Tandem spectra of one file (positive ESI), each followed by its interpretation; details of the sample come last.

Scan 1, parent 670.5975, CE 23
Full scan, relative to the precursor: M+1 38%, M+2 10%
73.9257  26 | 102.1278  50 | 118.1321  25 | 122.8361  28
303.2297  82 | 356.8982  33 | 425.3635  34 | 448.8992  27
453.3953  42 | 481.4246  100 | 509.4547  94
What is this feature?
Ion formula C40H80NO6+; adduct and structure open. Likely class: Glycerolipids. Confidence 0.96. Observed at 721 s.
Fragment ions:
  509.4547 C32H61O4+
  481.4246 C30H57O4+
  425.3635 C26H49O4+

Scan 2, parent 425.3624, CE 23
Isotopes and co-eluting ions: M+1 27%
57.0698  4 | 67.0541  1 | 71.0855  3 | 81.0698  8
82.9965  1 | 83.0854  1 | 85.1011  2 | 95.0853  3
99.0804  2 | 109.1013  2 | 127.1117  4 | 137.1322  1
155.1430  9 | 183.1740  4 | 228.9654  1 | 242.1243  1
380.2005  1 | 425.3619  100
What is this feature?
Ion formula C26H49O4+; adduct and structure open. May be an in-source fragment. Confidence 1.00. Observed at 723 s.
Fragment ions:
  425.3619 precursor
  183.1740 C12H23O+
  155.1430 C10H19O+
  137.1322 C10H17+
  127.1117 C8H15O+
  109.1013 C8H13+
  99.0804 C6H11O+
  95.0853 C7H11+
  85.1011 C6H13+
  83.0854 C6H11+
  81.0698 C6H9+
  71.0855 C5H11+
  67.0541 C5H7+
  57.0698 C4H9+

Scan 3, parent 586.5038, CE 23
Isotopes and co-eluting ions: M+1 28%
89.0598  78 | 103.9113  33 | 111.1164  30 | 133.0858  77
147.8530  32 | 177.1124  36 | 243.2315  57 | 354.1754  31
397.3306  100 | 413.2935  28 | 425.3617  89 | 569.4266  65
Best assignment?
Ion formula probably C34H68NO6+. Observed at 727 s.
Fragment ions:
  425.3617 C26H49O4+
  397.3306 C24H45O4+
  243.2315 C15H31O2+
  111.1164 C8H15+

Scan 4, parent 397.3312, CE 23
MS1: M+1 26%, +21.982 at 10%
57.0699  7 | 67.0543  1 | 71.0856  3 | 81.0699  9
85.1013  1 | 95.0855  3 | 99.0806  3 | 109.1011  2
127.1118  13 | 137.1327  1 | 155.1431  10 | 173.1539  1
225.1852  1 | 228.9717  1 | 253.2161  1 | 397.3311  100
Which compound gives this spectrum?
Ion formula C24H45O4+; adduct and structure open. Likely class: Fatty Acyls. May be an in-source fragment. Confidence 0.99. Observed at 728 s.
Fragment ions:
  397.3311 precursor
  253.2161 C16H29O2+
  225.1852 C14H25O2+
  155.1431 C10H19O+
  137.1327 C10H17+
  127.1118 C8H15O+
  109.1011 C8H13+
  99.0806 C6H11O+
  95.0855 C7H11+
  85.1013 C6H13+
  81.0699 C6H9+
  71.0856 C5H11+
  67.0543 C5H7+
  57.0699 C4H9+

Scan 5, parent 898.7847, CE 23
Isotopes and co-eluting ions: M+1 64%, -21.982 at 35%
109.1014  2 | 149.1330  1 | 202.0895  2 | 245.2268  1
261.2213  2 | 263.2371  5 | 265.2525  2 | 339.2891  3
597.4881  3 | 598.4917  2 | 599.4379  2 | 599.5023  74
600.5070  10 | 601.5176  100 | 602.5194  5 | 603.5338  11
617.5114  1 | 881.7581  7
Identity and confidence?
Level 3: TG 54:5 | C57H100O6 | [M+NH4]+. Sum composition; the individual chains are not resolved. Observed at 732 s.
Fragment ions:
  881.7581 C57H101O6+ loss of NH3
  603.5338 C39H71O4+
  601.5176 C39H69O4+
  599.5023 C39H67O4+
  263.2371 C18H31O+

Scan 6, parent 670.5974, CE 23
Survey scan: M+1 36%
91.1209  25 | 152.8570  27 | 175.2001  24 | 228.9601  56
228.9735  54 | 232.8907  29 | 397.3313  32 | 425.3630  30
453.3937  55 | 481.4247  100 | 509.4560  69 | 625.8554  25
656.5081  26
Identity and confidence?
Likely formula C40H76O6 ([M+NH4]+, ion C40H80NO6+). Likely class: Glycerolipids. Confidence 1.00. Observed at 735 s.
Fragment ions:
  509.4560 C32H61O4+
  481.4247 C30H57O4+
  453.3937 C28H53O4+
  425.3630 C26H49O4+
  397.3313 C24H45O4+

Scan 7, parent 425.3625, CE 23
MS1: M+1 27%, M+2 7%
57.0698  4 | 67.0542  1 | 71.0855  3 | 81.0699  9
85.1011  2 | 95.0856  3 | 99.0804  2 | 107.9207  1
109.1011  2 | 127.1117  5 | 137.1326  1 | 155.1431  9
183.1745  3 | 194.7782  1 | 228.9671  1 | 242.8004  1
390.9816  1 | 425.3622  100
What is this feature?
Ion formula C26H49O4+; adduct and structure open. Confidence 1.00. Observed at 735 s.
Fragment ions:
  425.3622 precursor
  183.1745 C12H23O+
  155.1431 C10H19O+
  137.1326 C10H17+
  127.1117 C8H15O+
  109.1011 C8H13+
  99.0804 C6H11O+
  95.0856 C7H11+
  85.1011 C6H13+
  81.0699 C6H9+
  71.0855 C5H11+
  67.0542 C5H7+
  57.0698 C4H9+

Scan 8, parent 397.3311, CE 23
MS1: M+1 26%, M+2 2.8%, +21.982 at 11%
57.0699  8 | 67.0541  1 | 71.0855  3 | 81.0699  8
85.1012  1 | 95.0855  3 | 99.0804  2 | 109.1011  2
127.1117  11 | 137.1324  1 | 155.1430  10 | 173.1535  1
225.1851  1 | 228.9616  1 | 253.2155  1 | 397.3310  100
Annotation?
Ion formula C24H45O4+; adduct and structure open. Likely class: Fatty Acyls. May be an in-source fragment. Confidence 0.99. Observed at 739 s.
Fragment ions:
  397.3310 precursor
  253.2155 C16H29O2+
  225.1851 C14H25O2+
  173.1535 C10H21O2+
  155.1430 C10H19O+
  137.1324 C10H17+
  127.1117 C8H15O+
  109.1011 C8H13+
  99.0804 C6H11O+
  95.0855 C7H11+
  85.1012 C6H13+
  81.0699 C6H9+
  71.0855 C5H11+
  67.0541 C5H7+
  57.0699 C4H9+

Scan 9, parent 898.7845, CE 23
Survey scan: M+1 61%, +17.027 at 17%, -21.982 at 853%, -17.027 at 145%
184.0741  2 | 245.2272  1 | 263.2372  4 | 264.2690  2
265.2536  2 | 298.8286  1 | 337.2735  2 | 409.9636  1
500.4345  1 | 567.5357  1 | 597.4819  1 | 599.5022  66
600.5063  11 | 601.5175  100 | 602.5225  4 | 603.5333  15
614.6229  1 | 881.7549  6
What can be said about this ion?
Likely formula C57H100O6 ([M+NH4]+, ion C57H104NO6+). Likely class: Glycerolipids. Confidence 0.97. Observed at 742 s.
Fragment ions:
  603.5333 C39H71O4+
  601.5175 C39H69O4+
  599.5022 C39H67O4+
  263.2372 C18H31O+

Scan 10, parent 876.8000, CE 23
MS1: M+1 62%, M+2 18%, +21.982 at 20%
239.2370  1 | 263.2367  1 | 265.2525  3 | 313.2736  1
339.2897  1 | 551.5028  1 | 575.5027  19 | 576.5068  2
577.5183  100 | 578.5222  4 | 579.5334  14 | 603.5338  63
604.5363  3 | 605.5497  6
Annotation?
Level 3: TG 52:2 | C55H102O6 | [M+NH4]+. Observed at 745 s.
Fragment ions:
  605.5497 C39H73O4+
  603.5338 C39H71O4+
  579.5334 C37H71O4+
  577.5183 C37H69O4+
  575.5027 C37H67O4+

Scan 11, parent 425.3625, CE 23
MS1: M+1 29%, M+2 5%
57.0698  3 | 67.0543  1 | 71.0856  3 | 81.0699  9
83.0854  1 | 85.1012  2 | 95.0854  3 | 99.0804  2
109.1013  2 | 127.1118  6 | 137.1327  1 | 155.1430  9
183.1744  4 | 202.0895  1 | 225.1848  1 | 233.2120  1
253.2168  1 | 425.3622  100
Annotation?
Ion formula C26H49O4+; adduct and structure open. May be an in-source fragment. Confidence 1.00. Observed at 746 s.
Fragment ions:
  425.3622 precursor
  253.2168 C16H29O2+
  233.2120 C13H29O3+
  225.1848 C14H25O2+
  183.1744 C12H23O+
  155.1430 C10H19O+
  137.1327 C10H17+
  127.1118 C8H15O+
  109.1013 C8H13+
  99.0804 C6H11O+
  95.0854 C7H11+
  85.1012 C6H13+
  83.0854 C6H11+
  81.0699 C6H9+
  71.0856 C5H11+
  67.0543 C5H7+
  57.0698 C4H9+

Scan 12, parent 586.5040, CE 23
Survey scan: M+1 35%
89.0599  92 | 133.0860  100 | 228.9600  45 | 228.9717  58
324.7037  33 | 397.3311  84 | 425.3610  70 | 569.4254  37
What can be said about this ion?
Ion formula probably C34H68NO6+. Observed at 749 s.
Fragment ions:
  397.3311 C24H45O4+

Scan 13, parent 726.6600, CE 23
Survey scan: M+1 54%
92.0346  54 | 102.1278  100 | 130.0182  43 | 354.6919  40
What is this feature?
Ion formula C44H88NO6+; adduct and structure open. Confidence 0.94. Observed at 749 s.

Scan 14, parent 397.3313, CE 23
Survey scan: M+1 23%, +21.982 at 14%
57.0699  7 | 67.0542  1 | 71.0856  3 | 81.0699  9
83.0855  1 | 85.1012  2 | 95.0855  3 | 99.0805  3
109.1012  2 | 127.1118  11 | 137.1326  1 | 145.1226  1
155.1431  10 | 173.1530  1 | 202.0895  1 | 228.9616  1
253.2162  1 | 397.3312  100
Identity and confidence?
Ion formula C24H45O4+; adduct and structure open. Likely class: Fatty Acyls. May be an in-source fragment. Confidence 0.99. Observed at 750 s.
Fragment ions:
  397.3312 precursor
  253.2162 C16H29O2+
  173.1530 C10H21O2+
  155.1431 C10H19O+
  145.1226 C8H17O2+
  137.1326 C10H17+
  127.1118 C8H15O+
  109.1012 C8H13+
  99.0805 C6H11O+
  95.0855 C7H11+
  85.1012 C6H13+
  83.0855 C6H11+
  81.0699 C6H9+
  71.0856 C5H11+
  67.0542 C5H7+
  57.0699 C4H9+

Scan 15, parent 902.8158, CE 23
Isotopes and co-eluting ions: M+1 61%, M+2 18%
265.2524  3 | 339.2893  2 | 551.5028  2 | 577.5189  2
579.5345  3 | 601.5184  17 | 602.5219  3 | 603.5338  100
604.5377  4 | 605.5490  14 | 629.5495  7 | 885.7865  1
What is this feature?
[M+NH4]+ of TG 54:3, C57H104O6 (rule-based lipid annotation). Only the total of carbons and double bonds is known. Observed at 750 s.
Fragment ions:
  629.5495 C41H73O4+
  605.5490 C39H73O4+
  603.5338 C39H71O4+
  601.5184 C39H69O4+

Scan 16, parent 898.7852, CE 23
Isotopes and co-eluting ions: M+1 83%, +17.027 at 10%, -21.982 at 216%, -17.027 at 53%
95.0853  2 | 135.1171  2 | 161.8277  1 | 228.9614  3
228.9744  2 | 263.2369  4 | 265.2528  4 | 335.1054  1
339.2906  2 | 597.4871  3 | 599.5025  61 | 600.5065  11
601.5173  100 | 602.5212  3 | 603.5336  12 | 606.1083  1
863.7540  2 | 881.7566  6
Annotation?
Likely formula C57H100O6 ([M+NH4]+, ion C57H104NO6+). Likely class: Glycerolipids. Confidence 0.97. Observed at 753 s.
Fragment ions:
  881.7566 C57H101O6+ loss of NH3
  603.5336 C39H71O4+
  601.5173 C39H69O4+
  599.5025 C39H67O4+
  263.2369 C18H31O+

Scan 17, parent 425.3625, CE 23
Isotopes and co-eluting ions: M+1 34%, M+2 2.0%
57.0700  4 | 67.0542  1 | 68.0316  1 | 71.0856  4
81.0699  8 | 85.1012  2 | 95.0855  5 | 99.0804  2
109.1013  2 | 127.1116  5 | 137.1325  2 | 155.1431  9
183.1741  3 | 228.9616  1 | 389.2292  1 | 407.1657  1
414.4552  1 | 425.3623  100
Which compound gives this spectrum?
Ion formula C26H49O4+; adduct and structure open. May be an in-source fragment. Confidence 1.00. Observed at 757 s.
Fragment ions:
  425.3623 precursor
  183.1741 C12H23O+
  155.1431 C10H19O+
  137.1325 C10H17+
  127.1116 C8H15O+
  109.1013 C8H13+
  99.0804 C6H11O+
  95.0855 C7H11+
  85.1012 C6H13+
  81.0699 C6H9+
  71.0856 C5H11+
  67.0542 C5H7+
  57.0700 C4H9+

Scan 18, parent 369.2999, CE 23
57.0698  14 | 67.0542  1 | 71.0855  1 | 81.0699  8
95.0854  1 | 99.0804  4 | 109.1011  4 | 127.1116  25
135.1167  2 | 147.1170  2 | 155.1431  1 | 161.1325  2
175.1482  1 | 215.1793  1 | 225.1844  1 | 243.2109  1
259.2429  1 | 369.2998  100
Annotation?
Ion formula C22H41O4+; adduct and structure open. Likely class: Fatty Acyls. May be an in-source fragment. Confidence 1.00. Observed at 758 s.
Fragment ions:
  369.2998 precursor
  259.2429 C19H31+
  225.1844 C14H25O2+
  175.1482 C13H19+
  161.1325 C12H17+
  155.1431 C10H19O+
  147.1170 C11H15+
  135.1167 C10H15+
  127.1116 C8H15O+
  109.1011 C8H13+
  99.0804 C6H11O+
  95.0854 C7H11+
  81.0699 C6H9+
  71.0855 C5H11+
  67.0542 C5H7+
  57.0698 C4H9+

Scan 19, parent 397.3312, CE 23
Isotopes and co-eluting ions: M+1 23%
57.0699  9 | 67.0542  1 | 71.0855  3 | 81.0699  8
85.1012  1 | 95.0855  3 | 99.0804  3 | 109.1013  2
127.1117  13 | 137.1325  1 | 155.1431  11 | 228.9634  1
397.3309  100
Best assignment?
Ion formula C24H45O4+; adduct and structure open. Likely class: Fatty Acyls. May be an in-source fragment. Confidence 0.99. Observed at 760 s.
Fragment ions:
  397.3309 precursor
  155.1431 C10H19O+
  137.1325 C10H17+
  127.1117 C8H15O+
  109.1013 C8H13+
  99.0804 C6H11O+
  95.0855 C7H11+
  85.1012 C6H13+
  81.0699 C6H9+
  71.0855 C5H11+
  67.0542 C5H7+
  57.0699 C4H9+

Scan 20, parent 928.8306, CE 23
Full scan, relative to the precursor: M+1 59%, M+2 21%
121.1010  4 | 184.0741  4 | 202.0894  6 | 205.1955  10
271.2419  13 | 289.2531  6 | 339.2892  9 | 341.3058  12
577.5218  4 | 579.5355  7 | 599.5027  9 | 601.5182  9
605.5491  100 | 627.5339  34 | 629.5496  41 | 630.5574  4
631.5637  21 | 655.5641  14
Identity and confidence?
[M+NH4]+ of TG 56:4, C59H106O6 (rule-based lipid annotation). Observed at 760 s.
Fragment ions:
  655.5641 C43H75O4+
  629.5496 C41H73O4+
  627.5339 C41H71O4+
  605.5491 C39H73O4+
  601.5182 C39H69O4+
  599.5027 C39H67O4+
  579.5355 C37H71O4+
  341.3058 C21H41O3+
  339.2892 C21H39O3+
  289.2531 C20H33O+
  271.2419 C20H31+
  205.1955 C15H25+
  121.1010 C9H13+

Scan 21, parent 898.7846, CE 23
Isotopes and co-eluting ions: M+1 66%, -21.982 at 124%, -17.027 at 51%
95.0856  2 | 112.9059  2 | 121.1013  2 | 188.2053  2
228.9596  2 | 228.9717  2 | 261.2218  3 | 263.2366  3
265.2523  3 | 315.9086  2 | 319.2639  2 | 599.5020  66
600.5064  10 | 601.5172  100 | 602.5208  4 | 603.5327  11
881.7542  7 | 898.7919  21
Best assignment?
Likely formula C57H100O6 ([M+NH4]+, ion C57H104NO6+). Likely class: Glycerolipids. Confidence 0.98. Observed at 765 s.
Fragment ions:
  898.7919 precursor
  603.5327 C39H71O4+
  601.5172 C39H69O4+
  599.5020 C39H67O4+

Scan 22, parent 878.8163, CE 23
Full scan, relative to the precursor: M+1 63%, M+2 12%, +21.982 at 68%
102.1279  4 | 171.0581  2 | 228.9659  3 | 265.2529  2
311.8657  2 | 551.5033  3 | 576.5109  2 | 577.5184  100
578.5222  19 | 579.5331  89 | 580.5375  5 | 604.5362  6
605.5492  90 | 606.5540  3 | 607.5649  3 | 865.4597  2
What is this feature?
triacylglycerol; TG 52:1; C55H104O6; [M+NH4]+. Observed at 766 s.
Fragment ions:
  605.5492 C39H73O4+
  579.5331 C37H71O4+
  577.5184 C37H69O4+

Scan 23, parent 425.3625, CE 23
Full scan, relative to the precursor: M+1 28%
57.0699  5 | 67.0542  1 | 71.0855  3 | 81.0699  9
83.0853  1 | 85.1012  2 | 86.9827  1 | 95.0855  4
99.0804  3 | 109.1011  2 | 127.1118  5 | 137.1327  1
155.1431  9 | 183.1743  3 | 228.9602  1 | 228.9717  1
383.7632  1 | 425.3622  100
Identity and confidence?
Ion formula C26H49O4+; adduct and structure open. May be an in-source fragment. Confidence 1.00. Observed at 768 s.
Fragment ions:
  425.3622 precursor
  183.1743 C12H23O+
  155.1431 C10H19O+
  137.1327 C10H17+
  127.1118 C8H15O+
  109.1011 C8H13+
  99.0804 C6H11O+
  95.0855 C7H11+
  85.1012 C6H13+
  83.0853 C6H11+
  81.0699 C6H9+
  71.0855 C5H11+
  67.0542 C5H7+
  57.0699 C4H9+

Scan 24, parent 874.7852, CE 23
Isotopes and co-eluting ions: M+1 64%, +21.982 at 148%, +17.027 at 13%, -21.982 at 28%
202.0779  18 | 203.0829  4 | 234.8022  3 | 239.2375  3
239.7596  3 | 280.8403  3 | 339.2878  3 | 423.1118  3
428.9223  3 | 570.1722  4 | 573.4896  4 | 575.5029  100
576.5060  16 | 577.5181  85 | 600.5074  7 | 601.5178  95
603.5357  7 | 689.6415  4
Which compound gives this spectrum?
[M+NH4]+ of TG 52:3, C55H100O6 (rule-based lipid annotation). Observed at 770 s.
Fragment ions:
  603.5357 C39H71O4+
  601.5178 C39H69O4+
  577.5181 C37H69O4+
  575.5029 C37H67O4+
  202.0779 C16H10+•

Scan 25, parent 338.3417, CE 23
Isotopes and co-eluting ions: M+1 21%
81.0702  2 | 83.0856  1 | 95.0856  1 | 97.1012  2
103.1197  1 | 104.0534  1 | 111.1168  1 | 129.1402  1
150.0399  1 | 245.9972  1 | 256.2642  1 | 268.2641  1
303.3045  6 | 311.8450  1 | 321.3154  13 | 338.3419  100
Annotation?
Ion formula C22H44NO+; adduct and structure open. Confidence 1.00. Observed at 770 s.
Fragment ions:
  338.3419 precursor
  321.3154 C22H41O+ loss of NH3
  303.3045 C22H39+ loss of H2O + NH3
  268.2641 C17H34NO+ loss of C5H10
  256.2642 C16H34NO+ loss of C6H10
  111.1168 C8H15+
  97.1012 C7H13+
  95.0856 C7H11+
  83.0856 C6H11+
  81.0702 C6H9+

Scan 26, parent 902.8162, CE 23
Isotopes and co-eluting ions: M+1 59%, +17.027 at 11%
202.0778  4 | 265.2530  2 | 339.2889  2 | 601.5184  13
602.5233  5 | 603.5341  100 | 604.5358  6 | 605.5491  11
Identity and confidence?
triacylglycerol; TG 54:3; C57H104O6; [M+NH4]+. Observed at 770 s.
Fragment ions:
  605.5491 C39H73O4+
  603.5341 C39H71O4+
  601.5184 C39H69O4+

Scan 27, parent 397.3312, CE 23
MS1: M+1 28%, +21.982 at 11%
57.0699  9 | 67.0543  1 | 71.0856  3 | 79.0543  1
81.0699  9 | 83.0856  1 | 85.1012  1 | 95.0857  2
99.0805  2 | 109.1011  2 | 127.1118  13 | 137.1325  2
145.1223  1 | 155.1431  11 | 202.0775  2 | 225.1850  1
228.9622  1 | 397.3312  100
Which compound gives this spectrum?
Ion formula C24H45O4+; adduct and structure open. Likely class: Fatty Acyls. May be an in-source fragment. Confidence 0.99. Observed at 771 s.
Fragment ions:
  397.3312 precursor
  225.1850 C14H25O2+
  155.1431 C10H19O+
  145.1223 C8H17O2+
  137.1325 C10H17+
  127.1118 C8H15O+
  109.1011 C8H13+
  99.0805 C6H11O+
  95.0857 C7H11+
  85.1012 C6H13+
  83.0856 C6H11+
  81.0699 C6H9+
  79.0543 C6H7+
  71.0856 C5H11+
  67.0543 C5H7+
  57.0699 C4H9+

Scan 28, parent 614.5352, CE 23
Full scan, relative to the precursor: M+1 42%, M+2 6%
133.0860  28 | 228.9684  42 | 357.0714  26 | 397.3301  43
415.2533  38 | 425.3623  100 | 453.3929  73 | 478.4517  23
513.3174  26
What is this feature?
Ion formula probably C36H72NO6+. Observed at 772 s.
Fragment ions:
  453.3929 C28H53O4+
  425.3623 C26H49O4+
  397.3301 C24H45O4+

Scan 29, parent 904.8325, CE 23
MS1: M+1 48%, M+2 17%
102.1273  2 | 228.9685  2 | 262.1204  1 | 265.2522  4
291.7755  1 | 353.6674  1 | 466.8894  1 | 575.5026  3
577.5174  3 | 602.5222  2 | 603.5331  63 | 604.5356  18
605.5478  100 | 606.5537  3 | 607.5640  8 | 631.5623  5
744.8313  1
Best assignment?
Level 3: TG 54:2 | C57H106O6 | [M+NH4]+. Sum composition; the individual chains are not resolved. Observed at 773 s.
Fragment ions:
  607.5640 C39H75O4+
  603.5331 C39H71O4+

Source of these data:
Species: Homo sapiens
MS platform: Thermo Orbitrap Exploris 240
Study design: Human fibroblasts were infected with HCMV or mock-infected and fed a deuterium-labeled LPC(17:0) tracer or ethanol vehicle. Lipids were extracted at 24, 48 and 72 hours post infection to measure PC synthesis via the Lands cycle.
Sample metadata: strain: HFF-hTERT fibroblasts; treatment: HCMV infection (TB40/E-GFP); time: 72 hours post infection; material: cultured fibroblast cells
Title: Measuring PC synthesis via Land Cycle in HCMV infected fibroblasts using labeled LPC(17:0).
